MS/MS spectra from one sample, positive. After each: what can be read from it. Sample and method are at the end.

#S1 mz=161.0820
79.0296 [12.0%] C4H3N2+ (loss of C4H6N2); 93.0451 [61.1%] C5H5N2+ (loss of C3H4N2); 95.0608 [18.2%] C5H7N2+ (loss of C3H2N2); 96.0448 [25.9%]; 111.0555 [10.6%]; 119.0605 [21.2%] C7H7N2+ (loss of CH2N2); 120.0557 [92.7%] C6H6N3+ (loss of C2H3N); 121.0642 [28.9%]; 134.0712 [19.3%] C7H8N3+ (loss of HCN); 161.0820 [100.0%] C8H9N4+ (precursor).
What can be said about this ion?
Ion formula C8H9N4+; adduct and structure open. tR 3 s.

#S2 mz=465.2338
111.0456 [46.2%] C6H7O2+; 115.0768 [17.6%] C6H11O2+; 129.0561 [23.5%] C6H9O3+; 143.0717 [20.3%] C7H11O3+; 155.0701 [100.0%]; 156.0756 [8.8%]; 161.0810 [30.2%] C7H13O4+; 173.0833 [36.4%]; 187.0993 [75.1%]; 217.1069 [54.9%] C10H17O5+.
Annotation?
C21H37O11+; most likely C21H36O11 as [M+H]+. No structure assigned. Likely class: Carboxylic acids and derivatives. tR 4 s.

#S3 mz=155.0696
81.0711 [8.4%] C6H9+ (loss of C2H2O3); 83.0498 [38.9%] C5H7O+ (loss of C3H4O2); 95.0867 [13.6%]; 99.0452 [12.6%] C5H7O2+ (loss of C3H4O); 101.0611 [18.5%] C5H9O2+ (loss of C3H2O); 111.0443 [28.0%] C6H7O2+ (loss of C2H4O); 112.0773 [16.1%]; 113.0611 [17.0%] C6H9O2+ (loss of C2H2O); 129.0563 [16.8%] C6H9O3+ (loss of C2H2); 155.0702 [100.0%].
Best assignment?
Ion formula C8H11O3+; adduct and structure open. May be an in-source fragment. tR 7 s.

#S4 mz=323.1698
89.0612 [6.4%] C4H9O2+; 111.0444 [27.2%] C6H7O2+; 129.0563 [9.8%] C6H9O3+; 155.0701 [45.0%]; 156.0759 [6.6%]; 173.0807 [59.5%] C8H13O4+; 199.0995 [6.6%]; 217.1069 [100.0%] C10H17O5+; 218.1103 [12.2%]; 261.1332 [10.7%] C12H21O6+ (loss of C2H6O2).
Annotation?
Ion formula C14H27O8+; adduct and structure open. Likely class: Fatty Acyls. tR 9 s.

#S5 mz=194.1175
89.0602 [13.2%]; 114.1294 [5.6%]; 133.0864 [4.7%]; 135.0440 [55.8%] C8H7O2+ (loss of C3H9N); 136.0474 [4.9%]; 142.9799 [5.1%]; 149.9617 [5.4%]; 170.9755 [8.4%]; 188.9245 [11.9%]; 194.1175 [100.0%] C11H16NO2+ (precursor).
Which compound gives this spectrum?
Ion formula C11H16NO2+; adduct and structure open. tR 11 s.

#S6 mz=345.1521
79.9867 [2.9%]; 111.0452 [4.0%] C6H7O2+; 129.0562 [3.0%] C6H9O3+; 155.0723 [18.7%]; 173.0829 [12.8%] C8H13O4+; 213.1718 [2.6%]; 217.1082 [3.8%] C10H17O5+; 294.8689 [2.5%]; 322.8678 [10.4%]; 345.1518 [100.0%] C14H26NaO8+ (precursor).
Annotation?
Ion formula C14H26NaO8+; adduct and structure open. Another ion of the same compound would help confirm this. tR 16 s.

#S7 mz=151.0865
106.0654 [57.8%] C7H8N+ (loss of CH3NO); 107.9601 [5.3%]; 108.0685 [14.7%]; 123.0918 [29.1%] C7H11N2+ (loss of CO); 124.0758 [42.1%] C7H10NO+ (loss of HCN); 128.9866 [15.5%]; 129.9858 [8.6%]; 133.0760 [15.1%]; 134.0601 [8.8%] C8H8NO+ (loss of NH3); 151.0864 [100.0%] C8H11N2O+ (precursor).
Which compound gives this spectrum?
C8H11N2O+; most likely C8H10N2O as [M+H]+. No structure assigned. tR 31 s.

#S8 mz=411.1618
91.9275 [1.4%]; 137.1434 [1.5%]; 141.1146 [2.0%]; 205.9513 [1.4%]; 216.8941 [1.6%]; 217.0733 [11.5%] C9H13O6+; 301.1425 [1.5%] C16H22NaO4+; 411.1622 [100.0%] C18H28NaO9+ (precursor).
Identity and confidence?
Ion formula C18H28NaO9+; adduct and structure open. Likely class: Carboxylic acids and derivatives. Another ion of the same compound would help confirm this. tR 32 s.

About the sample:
Organism or sample type: Homo sapiens
Acquired on: Q Exactive
Preparation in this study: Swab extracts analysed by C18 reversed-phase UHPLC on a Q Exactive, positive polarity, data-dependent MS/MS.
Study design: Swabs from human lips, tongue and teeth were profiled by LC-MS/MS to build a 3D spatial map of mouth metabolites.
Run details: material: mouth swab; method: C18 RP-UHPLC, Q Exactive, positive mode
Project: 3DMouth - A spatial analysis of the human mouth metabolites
